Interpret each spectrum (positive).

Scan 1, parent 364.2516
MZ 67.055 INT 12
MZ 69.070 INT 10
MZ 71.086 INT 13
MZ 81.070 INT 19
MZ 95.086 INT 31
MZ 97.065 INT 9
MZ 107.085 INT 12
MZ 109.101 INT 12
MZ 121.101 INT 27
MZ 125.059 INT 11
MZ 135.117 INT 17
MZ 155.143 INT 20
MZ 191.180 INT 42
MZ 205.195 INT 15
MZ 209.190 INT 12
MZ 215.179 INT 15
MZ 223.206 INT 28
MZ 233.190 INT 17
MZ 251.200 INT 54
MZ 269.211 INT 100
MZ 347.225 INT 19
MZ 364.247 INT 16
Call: Formula only (level 4): ion C18H38NO4S+; adduct uncertain. It comes off at 262 s.
Fragment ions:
347.225: C18H35O4S+ (loss of NH3)
269.211: C16H29O3+ (loss of C2H9NOS)
251.200: C16H27O2+
233.190: C16H25O+
223.206: C15H27O+
215.179: C16H23+
209.190: C14H25O+
205.195: C15H25+
191.180: C14H23+
155.143: C10H19O+
135.117: C10H15+
125.059: C7H9O2+
121.101: C9H13+
109.101: C8H13+
107.085: C8H11+
97.065: C6H9O+
95.086: C7H11+
81.070: C6H9+
71.086: C5H11+
69.070: C5H9+
67.055: C5H7+

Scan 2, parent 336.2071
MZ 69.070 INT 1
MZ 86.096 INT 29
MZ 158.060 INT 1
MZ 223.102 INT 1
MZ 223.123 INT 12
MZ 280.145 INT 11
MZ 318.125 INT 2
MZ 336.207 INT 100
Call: Likely formula C21H25N3O ([M+H]+, ion C21H26N3O+). It comes off at 266 s.
Fragment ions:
336.207: precursor
280.145: C17H18N3O+ (loss of C4H8)
223.123: C15H15N2+
158.060: C10H8NO+
86.096: C5H12N+
69.070: C5H9+

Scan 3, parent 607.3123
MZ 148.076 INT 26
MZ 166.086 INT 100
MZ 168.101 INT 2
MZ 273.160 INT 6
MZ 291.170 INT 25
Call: The ion is C33H43N4O7+. Class: Tetrapyrroles and derivatives. It comes off at 268 s.
Fragment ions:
291.170: C16H23N2O3+
273.160: C16H21N2O2+
166.086: C9H12NO2+
148.076: C9H10NO+

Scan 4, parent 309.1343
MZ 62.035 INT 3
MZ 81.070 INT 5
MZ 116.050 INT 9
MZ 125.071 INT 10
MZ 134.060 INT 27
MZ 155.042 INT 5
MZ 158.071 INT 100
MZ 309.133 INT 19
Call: Ion formula probably C17H17N4O2+. It comes off at 268 s.
Fragment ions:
309.133: precursor
158.071: C9H8N3+
134.060: C8H8NO+
125.071: C6H9N2O+
116.050: C8H6N+
81.070: C6H9+

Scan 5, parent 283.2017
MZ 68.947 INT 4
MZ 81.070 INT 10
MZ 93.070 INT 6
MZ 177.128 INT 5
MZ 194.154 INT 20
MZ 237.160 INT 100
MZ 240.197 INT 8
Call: Ion C15H27N2O3+; neutral C15H26N2O3, RDBE 4; structure open. It comes off at 268 s.
Fragment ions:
240.197: C14H26NO2+ (loss of HNCO)
237.160: C13H21N2O2+ (loss of C2H6O)
194.154: C12H20NO+ (loss of C3H7NO2)
177.128: C12H17O+
93.070: C7H9+
81.070: C6H9+

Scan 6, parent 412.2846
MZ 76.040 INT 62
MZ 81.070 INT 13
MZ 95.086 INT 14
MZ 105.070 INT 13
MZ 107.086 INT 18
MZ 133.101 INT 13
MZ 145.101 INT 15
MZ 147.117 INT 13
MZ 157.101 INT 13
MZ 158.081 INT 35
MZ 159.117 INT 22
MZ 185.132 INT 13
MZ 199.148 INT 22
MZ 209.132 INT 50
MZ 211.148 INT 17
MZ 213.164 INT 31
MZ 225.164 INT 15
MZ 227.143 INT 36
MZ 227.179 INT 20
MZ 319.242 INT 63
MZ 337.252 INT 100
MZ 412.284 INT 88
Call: The ion is C26H38NO3+. Class: Steroids and steroid derivatives. It comes off at 270 s.
Fragment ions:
412.284: precursor
337.252: C24H33O+ (loss of C2H5NO2)
319.242: C24H31+ (loss of C2H7NO3)
227.179: C17H23+
227.143: C16H19O+
225.164: C17H21+
213.164: C16H21+
211.148: C16H19+
209.132: C16H17+
199.148: C15H19+
185.132: C14H17+
159.117: C12H15+
158.081: C7H12NO3+
157.101: C12H13+
147.117: C11H15+
145.101: C11H13+
133.101: C10H13+
107.086: C8H11+
105.070: C8H9+
95.086: C7H11+
81.070: C6H9+
76.040: C2H6NO2+

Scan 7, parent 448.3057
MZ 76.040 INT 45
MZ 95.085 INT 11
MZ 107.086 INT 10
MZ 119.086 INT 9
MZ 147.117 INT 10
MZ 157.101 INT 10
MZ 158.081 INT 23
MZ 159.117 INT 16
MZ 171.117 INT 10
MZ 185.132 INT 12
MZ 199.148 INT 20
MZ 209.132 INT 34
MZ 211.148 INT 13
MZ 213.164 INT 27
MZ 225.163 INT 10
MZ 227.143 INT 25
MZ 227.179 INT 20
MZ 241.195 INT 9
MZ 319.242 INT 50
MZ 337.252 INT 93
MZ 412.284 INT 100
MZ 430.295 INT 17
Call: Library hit: glycocholic acid; C26H43NO6; [M+H-H2O]+; CC(CCC(=O)NCC(=O)O)C1CCC2C3C(O)CC4CC(O)CCC4(C)C3CC(O)C12C. Belongs to Lipids and lipid-like molecules / Steroids and steroid derivatives. It comes off at 270 s.
Fragment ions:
430.295: C26H40NO4+ (loss of H2O)
412.284: C26H38NO3+ (loss of 2 H2O)
337.252: C24H33O+
319.242: C24H31+
241.195: C18H25+
227.179: C17H23+
227.143: C16H19O+
225.163: C17H21+
213.164: C16H21+
211.148: C16H19+
209.132: C16H17+
199.148: C15H19+
185.132: C14H17+
171.117: C13H15+
159.117: C12H15+
158.081: C7H12NO3+ from *C(C)CCC(=O)NCC(=O)O
157.101: C12H13+
147.117: C11H15+
119.086: C9H11+
107.086: C8H11+
95.085: C7H11+
76.040: C2H6NO2+

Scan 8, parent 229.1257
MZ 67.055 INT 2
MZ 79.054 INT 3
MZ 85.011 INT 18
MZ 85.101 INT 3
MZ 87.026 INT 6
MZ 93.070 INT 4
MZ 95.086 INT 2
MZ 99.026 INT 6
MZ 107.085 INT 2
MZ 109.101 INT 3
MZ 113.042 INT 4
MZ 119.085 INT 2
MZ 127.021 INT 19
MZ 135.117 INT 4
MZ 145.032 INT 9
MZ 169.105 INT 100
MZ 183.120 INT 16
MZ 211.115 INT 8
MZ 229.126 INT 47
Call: The ion is C12H21O2S+. It comes off at 271 s.
Fragment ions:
229.126: precursor
211.115: C12H19OS+ (loss of H2O)
183.120: C11H19S+ (loss of CH2O2)
169.105: C10H17S+ (loss of C2H4O2)
145.032: C6H9O2S+ (loss of C6H12)
135.117: C10H15+ (loss of C2H6O2S)
127.021: C6H7OS+
113.042: C6H9S+
99.026: C5H7S+
93.070: C7H9+
87.026: C4H7S+
85.011: C4H5S+

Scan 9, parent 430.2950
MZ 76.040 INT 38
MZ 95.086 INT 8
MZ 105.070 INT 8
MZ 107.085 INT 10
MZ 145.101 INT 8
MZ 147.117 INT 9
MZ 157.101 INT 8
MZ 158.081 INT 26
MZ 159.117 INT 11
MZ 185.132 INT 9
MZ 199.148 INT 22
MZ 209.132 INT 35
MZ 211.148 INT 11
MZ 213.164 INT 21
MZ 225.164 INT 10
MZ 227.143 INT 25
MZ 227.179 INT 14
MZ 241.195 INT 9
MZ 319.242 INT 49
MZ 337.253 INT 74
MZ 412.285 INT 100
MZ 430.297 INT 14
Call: The ion is C26H40NO4+. Class: Steroids and steroid derivatives. Co-elutes with scan 7, which gives this ion as a fragment: possibly formed in the source. It comes off at 271 s.
Fragment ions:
430.297: precursor
412.285: C26H38NO3+ (loss of H2O)
337.253: C24H33O+ (loss of C2H7NO3)
319.242: C24H31+
241.195: C18H25+
227.179: C17H23+
227.143: C16H19O+
225.164: C17H21+
213.164: C16H21+
211.148: C16H19+
209.132: C16H17+
199.148: C15H19+
185.132: C14H17+
159.117: C12H15+
158.081: C7H12NO3+
157.101: C12H13+
147.117: C11H15+
145.101: C11H13+
107.085: C8H11+
105.070: C8H9+
95.086: C7H11+
76.040: C2H6NO2+

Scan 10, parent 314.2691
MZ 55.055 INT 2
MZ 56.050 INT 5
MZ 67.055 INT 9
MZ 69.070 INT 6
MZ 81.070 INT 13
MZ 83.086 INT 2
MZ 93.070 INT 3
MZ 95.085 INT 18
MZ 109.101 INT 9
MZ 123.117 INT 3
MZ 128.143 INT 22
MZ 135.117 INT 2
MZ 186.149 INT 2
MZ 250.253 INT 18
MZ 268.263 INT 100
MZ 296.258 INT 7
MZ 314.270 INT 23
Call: The ion is C18H36NO3+. It comes off at 273 s.
Fragment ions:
314.270: precursor
296.258: C18H34NO2+ (loss of H2O)
268.263: C17H34NO+ (loss of CH2O2)
250.253: C17H32N+ (loss of CH2O2 + H2O)
128.143: C8H18N+
109.101: C8H13+
95.085: C7H11+
81.070: C6H9+
69.070: C5H9+
67.055: C5H7+
56.050: C3H6N+

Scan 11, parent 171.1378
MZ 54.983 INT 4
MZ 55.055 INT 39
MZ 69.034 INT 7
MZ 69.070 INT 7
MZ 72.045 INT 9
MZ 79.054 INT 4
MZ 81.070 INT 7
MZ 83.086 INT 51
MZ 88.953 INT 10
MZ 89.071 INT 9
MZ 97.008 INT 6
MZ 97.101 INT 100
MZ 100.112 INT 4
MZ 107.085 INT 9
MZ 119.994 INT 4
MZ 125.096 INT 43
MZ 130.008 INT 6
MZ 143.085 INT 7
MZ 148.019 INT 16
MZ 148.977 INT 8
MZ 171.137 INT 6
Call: The ion is C10H19O2+. It comes off at 277 s.
Fragment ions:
171.137: precursor
125.096: C8H13O+ (loss of C2H6O)
107.085: C8H11+ (loss of C2H8O2)
97.101: C7H13+ (loss of C3H6O2)
83.086: C6H11+ (loss of C4H8O2)
81.070: C6H9+ (loss of C4H10O2)
79.054: C6H7+ (loss of C4H12O2)
69.070: C5H9+
69.034: C4H5O+
55.055: C4H7+

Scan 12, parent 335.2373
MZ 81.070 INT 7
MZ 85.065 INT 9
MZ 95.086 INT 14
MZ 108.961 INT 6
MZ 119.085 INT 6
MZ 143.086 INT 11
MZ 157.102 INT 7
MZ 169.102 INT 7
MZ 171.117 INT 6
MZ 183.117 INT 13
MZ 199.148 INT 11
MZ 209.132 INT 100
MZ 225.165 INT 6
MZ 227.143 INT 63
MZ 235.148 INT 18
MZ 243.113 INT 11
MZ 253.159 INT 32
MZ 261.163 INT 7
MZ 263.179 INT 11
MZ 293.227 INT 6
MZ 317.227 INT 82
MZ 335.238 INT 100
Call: Ion formula probably C24H31O+. It comes off at 278 s.
Fragment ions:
335.238: precursor
317.227: C24H29+ (loss of H2O)
293.227: C22H29+ (loss of C2H2O)
263.179: C20H23+ (loss of C4H8O)
261.163: C20H21+ (loss of C4H10O)
253.159: C18H21O+ (loss of C6H10)
235.148: C18H19+
227.143: C16H19O+
225.165: C17H21+
209.132: C16H17+
199.148: C15H19+
183.117: C14H15+
171.117: C13H15+
169.102: C13H13+
157.102: C12H13+
143.086: C11H11+
119.085: C9H11+
95.086: C7H11+
85.065: C5H9O+
81.070: C6H9+

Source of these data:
Source given for the study: environmental samples
MS platform: Q Exactive
Sample: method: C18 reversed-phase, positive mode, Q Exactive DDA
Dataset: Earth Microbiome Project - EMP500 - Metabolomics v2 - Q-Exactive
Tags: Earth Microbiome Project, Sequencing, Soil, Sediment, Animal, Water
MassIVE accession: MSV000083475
